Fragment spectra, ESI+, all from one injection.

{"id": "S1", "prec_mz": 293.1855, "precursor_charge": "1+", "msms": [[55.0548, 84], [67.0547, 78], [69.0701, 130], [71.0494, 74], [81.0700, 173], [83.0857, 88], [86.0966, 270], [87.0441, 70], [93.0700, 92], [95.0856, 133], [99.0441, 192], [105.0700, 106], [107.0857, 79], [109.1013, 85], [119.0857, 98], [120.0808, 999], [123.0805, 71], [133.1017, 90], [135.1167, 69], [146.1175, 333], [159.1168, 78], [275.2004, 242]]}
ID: C16H25N2O3+; most likely C16H24N2O3 as [M+H]+. No structure assigned. Observed at 201 s.
Fragment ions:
159.1168 C12H15+
146.1175 C7H16NO2+
135.1167 C10H15+
133.1017 C10H13+
123.0805 C8H11O+
120.0808 C8H10N+
119.0857 C9H11+
109.1013 C8H13+
107.0857 C8H11+
105.0700 C8H9+
99.0441 C5H7O2+
95.0856 C7H11+
93.0700 C7H9+
87.0441 C4H7O2+
86.0966 C5H12N+
83.0857 C6H11+
81.0700 C6H9+
71.0494 C4H7O+
69.0701 C5H9+
67.0547 C5H7+
55.0548 C4H7+
Possible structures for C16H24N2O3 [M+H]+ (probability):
COC(=O)C(CC(C)C)NC(=O)C(N)Cc1ccccc1 20%
none of these 80%

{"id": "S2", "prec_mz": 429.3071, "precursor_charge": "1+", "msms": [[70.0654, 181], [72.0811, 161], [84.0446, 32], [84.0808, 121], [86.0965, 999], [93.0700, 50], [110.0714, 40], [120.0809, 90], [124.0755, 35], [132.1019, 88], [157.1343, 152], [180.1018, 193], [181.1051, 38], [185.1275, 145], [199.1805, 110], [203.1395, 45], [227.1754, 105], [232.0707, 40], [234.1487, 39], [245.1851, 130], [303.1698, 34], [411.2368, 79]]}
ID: C21H41N4O5+; most likely C21H40N4O5 as [M+H]+. No structure assigned. Likely class: Polypeptides. Observed at 196 s.
Fragment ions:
245.1851 C12H25N2O3+
227.1754 C12H23N2O2+
203.1395 C9H19N2O3+
199.1805 C11H23N2O+
185.1275 C9H17N2O2+
180.1018 C10H14NO2+
157.1343 C8H17N2O+
132.1019 C6H14NO2+
120.0809 C8H10N+
110.0714 C5H8N3+
93.0700 C7H9+
86.0965 C5H12N+
84.0808 C5H10N+
72.0811 C4H10N+
70.0654 C4H8N+

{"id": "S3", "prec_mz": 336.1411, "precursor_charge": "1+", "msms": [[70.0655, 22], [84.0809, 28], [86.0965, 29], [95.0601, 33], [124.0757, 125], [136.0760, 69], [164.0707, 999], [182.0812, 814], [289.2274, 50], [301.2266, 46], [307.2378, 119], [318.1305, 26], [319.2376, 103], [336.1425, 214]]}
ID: The ion is C15H23NNaO6+. Another ion of the same compound would help confirm this. Observed at 196 s.
Fragment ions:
336.1425 C15H23NNaO6+ precursor
182.0812 C9H12NO3+
164.0707 C9H10NO2+
136.0760 C8H10NO+
124.0757 C7H10NO+

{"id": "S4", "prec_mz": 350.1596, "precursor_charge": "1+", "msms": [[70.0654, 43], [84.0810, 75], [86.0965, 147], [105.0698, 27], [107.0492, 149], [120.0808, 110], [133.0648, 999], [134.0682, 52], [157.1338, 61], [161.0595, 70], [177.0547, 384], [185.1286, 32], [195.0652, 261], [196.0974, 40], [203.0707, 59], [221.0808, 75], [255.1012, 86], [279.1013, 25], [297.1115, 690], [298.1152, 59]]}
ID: C18H24NO6+; most likely C18H20O6 as [M+NH4]+. No structure assigned. Observed at 187 s.
Fragment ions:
297.1115 C18H17O4+ (loss of 2 H2O + NH3)
255.1012 C16H15O3+ (loss of C2H9NO3)
221.0808 C12H13O4+
203.0707 C12H11O3+
195.0652 C10H11O4+
177.0547 C10H9O3+
161.0595 C10H9O2+
133.0648 C9H9O+
107.0492 C7H7O+

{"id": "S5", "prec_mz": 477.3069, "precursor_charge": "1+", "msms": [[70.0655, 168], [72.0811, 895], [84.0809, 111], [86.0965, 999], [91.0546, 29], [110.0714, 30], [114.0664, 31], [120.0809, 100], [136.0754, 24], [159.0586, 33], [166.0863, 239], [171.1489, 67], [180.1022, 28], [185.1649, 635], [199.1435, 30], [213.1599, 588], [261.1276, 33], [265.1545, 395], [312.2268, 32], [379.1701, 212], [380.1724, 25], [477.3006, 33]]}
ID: C25H41N4O5+; most likely C25H40N4O5 as [M+H]+. No structure assigned. Likely class: Polypeptides. Observed at 200 s.
Fragment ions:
265.1545 C14H21N2O3+
213.1599 C11H21N2O2+
185.1649 C10H21N2O+
171.1489 C9H19N2O+
166.0863 C9H12NO2+
120.0809 C8H10N+
86.0965 C5H12N+
84.0809 C5H10N+
72.0811 C4H10N+
70.0655 C4H8N+
Possible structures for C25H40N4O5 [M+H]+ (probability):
CCC(C)C(N)C(=O)NC(C(=O)NC(C(=O)NC(Cc1ccccc1)C(=O)O)C(C)C)C(C)C (in silico) 19%
CC(C)CC(N)C(=O)NC(C(=O)NC(C(=O)NC(Cc1ccccc1)C(=O)O)C(C)C)C(C)C (in silico) 3%
none of these 78%

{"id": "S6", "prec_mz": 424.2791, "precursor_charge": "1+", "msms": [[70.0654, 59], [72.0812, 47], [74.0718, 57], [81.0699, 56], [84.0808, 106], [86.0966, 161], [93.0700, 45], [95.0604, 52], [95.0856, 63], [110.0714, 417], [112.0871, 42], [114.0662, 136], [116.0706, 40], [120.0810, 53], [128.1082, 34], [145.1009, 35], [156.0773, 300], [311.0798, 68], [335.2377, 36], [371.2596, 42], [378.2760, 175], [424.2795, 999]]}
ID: C22H38N3O5+; most likely C22H37N3O5 as [M+H]+. No structure assigned. Observed at 213 s.
Fragment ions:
424.2795 C22H38N3O5+ precursor
378.2760 C21H36N3O3+ (loss of CH2O2)
156.0773 C6H10N3O2+
145.1009 C11H13+
120.0810 C8H10N+
114.0662 C4H8N3O+
112.0871 C5H10N3+
110.0714 C5H8N3+
95.0856 C7H11+
95.0604 C5H7N2+
93.0700 C7H9+
86.0966 C5H12N+
84.0808 C5H10N+
81.0699 C6H9+
72.0812 C4H10N+
70.0654 C4H8N+
Possible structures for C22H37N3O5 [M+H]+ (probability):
O=C(O)CCCCCCCCCCCCCCC(=O)NC(Cc1cnc[nH]1)C(=O)O (in silico) 21%
none of these 79%

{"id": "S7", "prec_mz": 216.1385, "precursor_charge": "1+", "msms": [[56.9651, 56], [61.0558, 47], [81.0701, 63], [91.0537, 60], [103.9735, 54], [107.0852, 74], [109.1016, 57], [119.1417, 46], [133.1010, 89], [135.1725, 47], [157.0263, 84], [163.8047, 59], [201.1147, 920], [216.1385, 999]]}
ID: The ion is C14H18NO+. Observed at 188 s.
Fragment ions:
216.1385 C14H18NO+ precursor
201.1147 C13H15NO+•
133.1010 C10H13+ (loss of C4H5NO)
109.1016 C8H13+
107.0852 C8H11+
91.0537 C7H7+
81.0701 C6H9+

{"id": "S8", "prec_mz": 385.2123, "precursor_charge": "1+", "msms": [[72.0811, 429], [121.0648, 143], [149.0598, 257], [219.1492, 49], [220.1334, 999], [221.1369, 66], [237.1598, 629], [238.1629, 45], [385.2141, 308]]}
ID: The ion is C22H29N2O4+. Observed at 207 s.
Fragment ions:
385.2141 C22H29N2O4+ precursor
237.1598 C13H21N2O2+
220.1334 C13H18NO2+
219.1492 C13H19N2O+
149.0598 C9H9O2+
121.0648 C8H9O+
72.0811 C4H10N+
